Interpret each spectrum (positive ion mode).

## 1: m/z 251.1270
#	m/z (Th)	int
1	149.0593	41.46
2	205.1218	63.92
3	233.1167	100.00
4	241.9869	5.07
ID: C14H19O4+; most likely C14H18O4 as [M+H]+. No structure assigned. Class: Organooxygen compounds. It comes off at 2.8 min.
Possible structures for C14H18O4 [M+H]+ (probability): 5-(4-ethoxyphenyl)-3-methyl-5-oxopentanoic acid, CCOc1ccc(C(=O)CC(C)CC(=O)O)cc1: 0.22; 6-(4-ethoxyphenyl)-6-oxohexanoic acid, CCOc1ccc(C(=O)CCCCC(=O)O)cc1: 0.17; other: 0.61

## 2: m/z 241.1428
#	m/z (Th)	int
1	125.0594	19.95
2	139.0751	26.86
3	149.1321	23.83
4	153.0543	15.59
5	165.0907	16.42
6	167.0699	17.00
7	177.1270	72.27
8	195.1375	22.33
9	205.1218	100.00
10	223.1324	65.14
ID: Fragment formulas: 223.1324 C13H19O3+, 205.1218 C13H17O2+, 177.1270 C12H17O+. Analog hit: 11a-Hydroxy-4,4,9-trimethyl-9-vinyl-1,2,3,4,9,10,11,11a-octahydrodibenzo[c,e]oxepine-5,7-dione | C=CC1(C)C=C2C(=O)OC(=O)C3=C(CCCC3(C)C)C2(O)CC1 | [M+H]+ | delta -76.0313 | -C6H4. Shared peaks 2, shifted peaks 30. Likely C13H20O4, observed as [M+H]+. The link is tentative. It comes off at 2.8 min.

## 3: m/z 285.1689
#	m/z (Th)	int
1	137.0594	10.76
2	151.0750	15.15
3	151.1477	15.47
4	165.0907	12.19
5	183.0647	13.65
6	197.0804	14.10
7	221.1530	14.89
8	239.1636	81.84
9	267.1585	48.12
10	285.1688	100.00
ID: Assigned ions: 267.1585 C15H23O4+, 239.1636 C14H23O3+. C15H25O5+; most likely C15H24O5 as [M+H]+. No structure assigned. It comes off at 2.8 min.

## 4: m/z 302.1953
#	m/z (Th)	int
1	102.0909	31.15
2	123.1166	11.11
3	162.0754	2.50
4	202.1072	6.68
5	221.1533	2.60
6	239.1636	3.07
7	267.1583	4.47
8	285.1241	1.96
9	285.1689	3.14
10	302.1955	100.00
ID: Assigned ions: 267.1583 C15H23O4+, 202.1072 C9H16NO4+, 123.1166 C9H15+, 102.0909 C5H12NO+. The ion is C15H28NO5+. It comes off at 2.8 min.

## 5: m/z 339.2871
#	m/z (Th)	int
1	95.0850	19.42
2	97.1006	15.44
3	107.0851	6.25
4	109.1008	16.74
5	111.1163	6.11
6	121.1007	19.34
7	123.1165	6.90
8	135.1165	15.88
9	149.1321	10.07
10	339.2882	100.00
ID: Main product ions: 135.1165 C10H15+, 121.1007 C9H13+, 109.1008 C8H13+, 95.0850 C7H11+. The ion is C21H39O3+. It comes off at 3.0 min.

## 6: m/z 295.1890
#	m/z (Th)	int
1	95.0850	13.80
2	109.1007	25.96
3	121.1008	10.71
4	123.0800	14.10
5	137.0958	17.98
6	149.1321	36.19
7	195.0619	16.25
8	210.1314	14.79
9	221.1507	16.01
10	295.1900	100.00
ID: The ion is C17H27O4+. It comes off at 3.7 min.

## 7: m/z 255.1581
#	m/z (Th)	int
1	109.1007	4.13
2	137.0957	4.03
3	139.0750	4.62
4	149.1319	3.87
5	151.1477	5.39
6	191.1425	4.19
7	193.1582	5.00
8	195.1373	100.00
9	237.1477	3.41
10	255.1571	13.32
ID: Fragments: 195.1373 C12H19O2+, 193.1582 C13H21O+, 191.1425 C13H19O+, 151.1477 C11H19+, 139.0750 C8H11O2+, 109.1007 C8H13+. The ion is C14H23O4+. It comes off at 4.9 min.

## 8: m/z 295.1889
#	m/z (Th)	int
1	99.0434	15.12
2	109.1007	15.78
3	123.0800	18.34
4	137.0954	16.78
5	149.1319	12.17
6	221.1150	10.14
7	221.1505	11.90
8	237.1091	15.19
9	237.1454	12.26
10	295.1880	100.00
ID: Assigned ions: 137.0954 C9H13O+, 123.0800 C8H11O+. The ion is C17H27O4+. It comes off at 5.1 min.

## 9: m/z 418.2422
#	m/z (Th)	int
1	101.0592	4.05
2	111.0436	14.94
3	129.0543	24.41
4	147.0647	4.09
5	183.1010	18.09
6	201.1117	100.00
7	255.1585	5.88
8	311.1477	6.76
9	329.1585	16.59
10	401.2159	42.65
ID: Assigned ions: 401.2159 C20H33O8+, 329.1585 C16H25O7+, 201.1117 C10H17O4+, 183.1010 C10H15O3+, 129.0543 C6H9O3+, 111.0436 C6H7O2+. The ion is C20H36NO8+. It comes off at 5.8 min.

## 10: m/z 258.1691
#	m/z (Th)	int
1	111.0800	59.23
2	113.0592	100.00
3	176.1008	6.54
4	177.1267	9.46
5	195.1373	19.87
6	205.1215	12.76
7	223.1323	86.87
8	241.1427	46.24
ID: Fragments: 223.1323 C13H19O3+, 113.0592 C6H9O2+, 111.0800 C7H11O+. The ion is C13H24NO4+. It comes off at 5.9 min.

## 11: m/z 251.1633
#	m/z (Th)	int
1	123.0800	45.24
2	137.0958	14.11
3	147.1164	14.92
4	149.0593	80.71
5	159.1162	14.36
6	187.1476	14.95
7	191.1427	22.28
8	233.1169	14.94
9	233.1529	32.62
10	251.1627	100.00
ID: Assigned ions: 233.1529 C15H21O2+, 149.0593 C9H9O2+, 123.0800 C8H11O+. The ion is C15H23O3+. It comes off at 6.1 min.

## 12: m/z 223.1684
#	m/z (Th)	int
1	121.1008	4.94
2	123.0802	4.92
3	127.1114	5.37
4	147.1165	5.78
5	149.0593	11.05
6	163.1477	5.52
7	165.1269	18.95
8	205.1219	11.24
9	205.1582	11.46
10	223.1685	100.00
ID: Peaks explained: 205.1582 C14H21O+, 165.1269 C11H17O+, 163.1477 C12H19+, 147.1165 C11H15+. C14H23O2+; most likely C14H22O2 as [M+H]+. No structure assigned. It comes off at 6.4 min.

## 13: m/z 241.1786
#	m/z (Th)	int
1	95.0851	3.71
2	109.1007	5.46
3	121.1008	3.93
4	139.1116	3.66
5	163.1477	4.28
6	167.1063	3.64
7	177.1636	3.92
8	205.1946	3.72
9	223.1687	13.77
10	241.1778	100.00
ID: Peaks explained: 223.1687 C14H23O2+, 163.1477 C12H19+, 121.1008 C9H13+, 109.1007 C8H13+. The ion is C14H25O3+. It comes off at 6.8 min.

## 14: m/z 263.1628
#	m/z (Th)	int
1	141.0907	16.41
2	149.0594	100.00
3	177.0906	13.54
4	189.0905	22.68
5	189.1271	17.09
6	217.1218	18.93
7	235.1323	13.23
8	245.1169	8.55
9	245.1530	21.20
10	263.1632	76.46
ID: Assigned ions: 245.1530 C16H21O2+, 189.0905 C12H13O2+, 149.0594 C9H9O2+. C16H23O3+; most likely C16H22O3 as [M+H]+. No structure assigned. It comes off at 7.1 min.

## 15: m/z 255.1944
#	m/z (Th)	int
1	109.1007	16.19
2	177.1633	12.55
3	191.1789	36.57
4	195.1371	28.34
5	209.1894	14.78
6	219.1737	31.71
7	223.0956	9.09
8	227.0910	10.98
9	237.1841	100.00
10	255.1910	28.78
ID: Peaks explained: 237.1841 C15H25O2+, 191.1789 C14H23+. C15H27O3+; most likely C15H26O3 as [M+H]+. No structure assigned. It comes off at 7.6 min.

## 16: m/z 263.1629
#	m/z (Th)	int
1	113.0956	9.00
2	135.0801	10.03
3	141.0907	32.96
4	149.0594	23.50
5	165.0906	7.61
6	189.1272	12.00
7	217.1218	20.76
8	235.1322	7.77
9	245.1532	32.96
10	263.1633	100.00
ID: Assigned ions: 245.1532 C16H21O2+, 217.1218 C14H17O2+, 189.1272 C13H17O+, 149.0594 C9H9O2+, 141.0907 C8H13O2+, 135.0801 C9H11O+. The ion is C16H23O3+. It comes off at 8.2 min.

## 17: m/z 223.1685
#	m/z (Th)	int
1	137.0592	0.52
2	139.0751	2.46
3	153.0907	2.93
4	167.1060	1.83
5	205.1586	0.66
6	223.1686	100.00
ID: Fragments: 205.1586 C14H21O+, 167.1060 C10H15O2+, 153.0907 C9H13O2+, 139.0751 C8H11O2+, 137.0592 C8H9O2+. The ion is C14H23O2+. It comes off at 8.6 min.

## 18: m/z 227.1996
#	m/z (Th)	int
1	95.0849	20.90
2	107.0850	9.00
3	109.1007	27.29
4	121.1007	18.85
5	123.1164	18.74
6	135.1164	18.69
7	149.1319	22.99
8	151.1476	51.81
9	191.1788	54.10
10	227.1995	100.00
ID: The ion is C14H27O2+. It comes off at 8.9 min.

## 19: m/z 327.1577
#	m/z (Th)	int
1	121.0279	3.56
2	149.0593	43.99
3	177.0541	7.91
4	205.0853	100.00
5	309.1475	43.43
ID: Fragment formulas: 205.0853 C12H13O3+, 149.0593 C9H9O2+. The ion is C20H23O4+. It comes off at 9.5 min.

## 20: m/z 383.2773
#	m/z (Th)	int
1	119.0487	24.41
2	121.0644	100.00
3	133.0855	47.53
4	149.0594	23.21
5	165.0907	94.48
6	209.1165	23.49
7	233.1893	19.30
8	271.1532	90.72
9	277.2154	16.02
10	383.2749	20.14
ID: The ion is C22H39O5+. It comes off at 9.9 min.

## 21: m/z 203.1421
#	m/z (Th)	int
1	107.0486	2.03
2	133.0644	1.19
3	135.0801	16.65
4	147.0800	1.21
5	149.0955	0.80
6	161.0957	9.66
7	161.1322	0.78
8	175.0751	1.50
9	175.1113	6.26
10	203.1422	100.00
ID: The ion is C14H19O+. It comes off at 9.9 min.

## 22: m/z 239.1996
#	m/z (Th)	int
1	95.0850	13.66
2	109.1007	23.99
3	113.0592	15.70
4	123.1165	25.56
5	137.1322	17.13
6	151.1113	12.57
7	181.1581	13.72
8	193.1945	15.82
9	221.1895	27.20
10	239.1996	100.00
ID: Assigned ions: 221.1895 C15H25O+, 193.1945 C14H25+, 137.1322 C10H17+, 123.1165 C9H15+, 113.0592 C6H9O2+, 109.1007 C8H13+. C15H27O2+; most likely C15H26O2 as [M+H]+. No structure assigned. It comes off at 10.0 min.

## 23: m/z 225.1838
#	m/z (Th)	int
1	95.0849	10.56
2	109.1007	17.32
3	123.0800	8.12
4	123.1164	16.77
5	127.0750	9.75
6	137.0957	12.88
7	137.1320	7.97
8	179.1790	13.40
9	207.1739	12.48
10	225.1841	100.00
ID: Assigned ions: 207.1739 C14H23O+, 179.1790 C13H23+, 137.0957 C9H13O+, 123.1164 C9H15+, 109.1007 C8H13+, 95.0849 C7H11+. The ion is C14H25O2+. It comes off at 10.1 min.

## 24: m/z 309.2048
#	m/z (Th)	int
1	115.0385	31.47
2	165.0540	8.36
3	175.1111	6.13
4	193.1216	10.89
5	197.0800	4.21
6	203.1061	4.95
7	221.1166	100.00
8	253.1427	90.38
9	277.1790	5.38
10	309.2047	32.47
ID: Fragments: 253.1427 C14H21O4+, 221.1166 C13H17O3+. C18H29O4+; most likely C18H28O4 as [M+H]+. No structure assigned. It comes off at 10.8 min.

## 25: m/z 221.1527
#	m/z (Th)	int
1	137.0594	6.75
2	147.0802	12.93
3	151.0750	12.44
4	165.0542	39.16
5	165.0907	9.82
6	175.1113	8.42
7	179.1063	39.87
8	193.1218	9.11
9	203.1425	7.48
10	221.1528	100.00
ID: The ion is C14H21O2+. It comes off at 11.4 min.

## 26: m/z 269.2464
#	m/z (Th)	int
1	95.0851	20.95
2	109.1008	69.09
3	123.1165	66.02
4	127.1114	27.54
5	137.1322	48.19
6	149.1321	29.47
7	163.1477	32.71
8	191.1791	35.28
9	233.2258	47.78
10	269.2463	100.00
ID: Fragment formulas: 137.1322 C10H17+, 123.1165 C9H15+, 109.1008 C8H13+. The ion is C17H33O2+. It comes off at 12.0 min.

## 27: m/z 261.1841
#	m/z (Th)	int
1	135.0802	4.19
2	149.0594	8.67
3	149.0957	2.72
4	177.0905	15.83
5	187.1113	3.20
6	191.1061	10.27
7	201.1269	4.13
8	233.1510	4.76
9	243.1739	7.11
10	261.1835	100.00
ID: C17H25O2+; most likely C17H24O2 as [M+H]+. No structure assigned. It comes off at 12.8 min.

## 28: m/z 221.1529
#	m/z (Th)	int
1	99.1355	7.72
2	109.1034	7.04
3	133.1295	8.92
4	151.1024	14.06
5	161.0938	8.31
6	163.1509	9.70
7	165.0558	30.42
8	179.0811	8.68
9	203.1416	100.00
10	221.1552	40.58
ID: The ion is C14H21O2+. It comes off at 13.4 min.
Possible structures for C14H20O2 [M+H]+ (probability): CC(C)C1CCC23OC(C=CC2=O)CC13C: 0.11; 13-Nor-6-eremophilene-8,11-dione, CC(=O)C1=CC2(C)C(C)CCCC2CC1=O: 0.06; O=C1C2CC3CCCCC3(O2)C12CCCC2: 0.06; other: 0.77

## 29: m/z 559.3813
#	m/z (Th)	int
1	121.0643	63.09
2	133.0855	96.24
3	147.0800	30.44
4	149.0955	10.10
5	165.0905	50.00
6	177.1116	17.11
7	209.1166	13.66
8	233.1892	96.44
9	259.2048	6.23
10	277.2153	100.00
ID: Assigned ions: 277.2153 C18H29O2+, 233.1892 C16H25O+. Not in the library, but it fragments like Nonoxynol-9 (CCCCCCCCCc1ccc(OCCOCCOCCOCCOCCOCCOCCOCCOCCO)cc1) offset by -58.0419 = -C3H6O. (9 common, 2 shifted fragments) Ion C30H55O9+, neutral C30H54O9. The scaffold is a hypothesis. It comes off at 13.5 min.

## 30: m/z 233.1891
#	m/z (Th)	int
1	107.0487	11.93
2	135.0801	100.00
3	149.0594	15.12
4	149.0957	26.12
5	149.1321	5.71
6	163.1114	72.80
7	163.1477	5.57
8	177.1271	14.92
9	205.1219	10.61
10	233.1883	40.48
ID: Fragments: 177.1271 C12H17O+, 163.1114 C11H15O+, 149.0957 C10H13O+, 135.0801 C9H11O+. The ion is C16H25O+. It comes off at 14.8 min.
Possible structures for C16H24O [M+H]+ (probability): 6-ethoxy-1,1,4,4-tetramethyl-2,3-dihydronaphthalene, CCOc1ccc2c(c1)C(C)(C)CCC2(C)C: 0.06; 3-ethyl-5,5,8,8-tetramethyl-6,7-dihydronaphthalen-2-ol, CCc1cc2c(cc1O)C(C)(C)CCC2(C)C: 0.05; other: 0.89

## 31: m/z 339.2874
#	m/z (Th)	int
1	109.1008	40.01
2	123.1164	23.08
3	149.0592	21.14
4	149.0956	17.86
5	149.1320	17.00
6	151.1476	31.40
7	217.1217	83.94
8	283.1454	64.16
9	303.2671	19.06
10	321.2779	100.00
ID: Fragment formulas: 321.2779 C21H37O2+, 303.2671 C21H35O+, 151.1476 C11H19+, 149.0956 C10H13O+, 123.1164 C9H15+, 109.1008 C8H13+. The ion is C21H39O3+. It comes off at 14.8 min.

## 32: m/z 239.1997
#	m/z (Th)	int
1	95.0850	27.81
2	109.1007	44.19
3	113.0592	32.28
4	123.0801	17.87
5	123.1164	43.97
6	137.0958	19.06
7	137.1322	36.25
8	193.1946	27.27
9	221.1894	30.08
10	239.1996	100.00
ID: Fragments: 137.1322 C10H17+, 123.1164 C9H15+, 109.1007 C8H13+. C15H27O2+; most likely C15H26O2 as [M+H]+. No structure assigned. It comes off at 14.9 min.

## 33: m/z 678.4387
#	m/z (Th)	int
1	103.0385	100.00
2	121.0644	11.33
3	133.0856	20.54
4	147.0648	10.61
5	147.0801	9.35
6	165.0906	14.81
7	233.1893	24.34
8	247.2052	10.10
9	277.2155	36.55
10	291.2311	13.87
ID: Fragments: 277.2155 C18H29O2+, 103.0385 C4H7O3+. C34H64NO12+; most likely C34H60O12 as [M+NH4]+. No structure assigned. It comes off at 15.0 min.
Possible structures for C34H60O12 [M+NH4]+ (probability): CC(C)(C)CC(C)(C)c1ccc(OCCOCCOCCOCCOCCOCCOCCOCCOCCOCC(=O)O)cc1 (in silico): 0.14; CCCCCCCCc1ccc(OCCOCCOCCOCCOCCOCCOCCOCCOCCOCC(=O)O)cc1: 0.14; other: 0.72

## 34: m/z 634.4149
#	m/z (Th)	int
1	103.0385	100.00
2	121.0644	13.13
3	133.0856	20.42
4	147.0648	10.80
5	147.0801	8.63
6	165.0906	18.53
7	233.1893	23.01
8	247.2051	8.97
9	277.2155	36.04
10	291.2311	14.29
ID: Fragment formulas: 277.2155 C18H29O2+, 233.1893 C16H25O+, 103.0385 C4H7O3+. C32H60NO11+; most likely C32H56O11 as [M+NH4]+. No structure assigned. It comes off at 15.3 min.
Possible structures for C32H56O11 [M+NH4]+ (probability): CC(C)(C)CC(C)(C)c1ccc(OCCOCCOCCOCCOCCOCCOCCOCCOCC(=O)O)cc1 (in silico): 0.16; CCCCCCCCc1ccc(OCCOCCOCCOCCOCCOCCOCCOCCOCC(=O)O)cc1: 0.07; CCCCCCCCc1ccccc1OCCOCCOCCOCCOCCOCCOCCOCCOCC(=O)O: 0.04; other: 0.73

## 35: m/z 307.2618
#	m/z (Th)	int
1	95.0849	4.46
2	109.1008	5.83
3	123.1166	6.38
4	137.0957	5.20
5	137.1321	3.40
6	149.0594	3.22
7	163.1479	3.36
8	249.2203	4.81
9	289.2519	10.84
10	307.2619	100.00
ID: Assigned ions: 289.2519 C20H33O+, 123.1166 C9H15+. The ion is C20H35O2+. It comes off at 15.7 min.

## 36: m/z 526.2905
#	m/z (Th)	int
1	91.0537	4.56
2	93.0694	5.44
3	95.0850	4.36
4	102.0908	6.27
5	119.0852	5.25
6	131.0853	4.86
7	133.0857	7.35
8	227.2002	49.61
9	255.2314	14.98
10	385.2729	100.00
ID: Fragment formulas: 385.2729 C25H37O3+, 255.2314 C16H31O2+, 227.2002 C14H27O2+, 102.0908 C5H12NO+. Lipid: LPE 22:6 (C27H44NO7P, [M+H]+). It comes off at 15.8 min.

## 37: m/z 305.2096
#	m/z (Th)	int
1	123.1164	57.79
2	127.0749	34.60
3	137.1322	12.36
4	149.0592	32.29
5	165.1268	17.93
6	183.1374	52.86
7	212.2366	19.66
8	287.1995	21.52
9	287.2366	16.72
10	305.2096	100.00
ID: Main product ions: 183.1374 C11H19O2+, 149.0592 C9H9O2+, 127.0749 C7H11O2+, 123.1164 C9H15+. The ion is C19H29O3+. It comes off at 15.8 min.

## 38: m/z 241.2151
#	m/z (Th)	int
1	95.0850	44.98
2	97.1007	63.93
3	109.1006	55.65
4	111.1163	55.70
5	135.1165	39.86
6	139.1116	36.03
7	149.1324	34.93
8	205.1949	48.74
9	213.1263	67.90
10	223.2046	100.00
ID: Peaks explained: 223.2046 C15H27O+, 97.1007 C7H13+. C15H29O2+; most likely C15H28O2 as [M+H]+. No structure assigned. It comes off at 16.2 min.

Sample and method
Organism or sample type: Homo sapiens
Instrument: LTQ Orbitrap Velos
Study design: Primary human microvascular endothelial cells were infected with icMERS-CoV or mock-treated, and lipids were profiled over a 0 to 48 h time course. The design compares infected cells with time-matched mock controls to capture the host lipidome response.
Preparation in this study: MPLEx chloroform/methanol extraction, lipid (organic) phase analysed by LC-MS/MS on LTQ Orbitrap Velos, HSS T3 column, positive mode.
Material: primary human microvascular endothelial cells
Time: 36 h
Method: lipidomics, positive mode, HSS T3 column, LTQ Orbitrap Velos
Treatment: mock infection
Extract: MPLEx chloroform phase (lipids)
Title: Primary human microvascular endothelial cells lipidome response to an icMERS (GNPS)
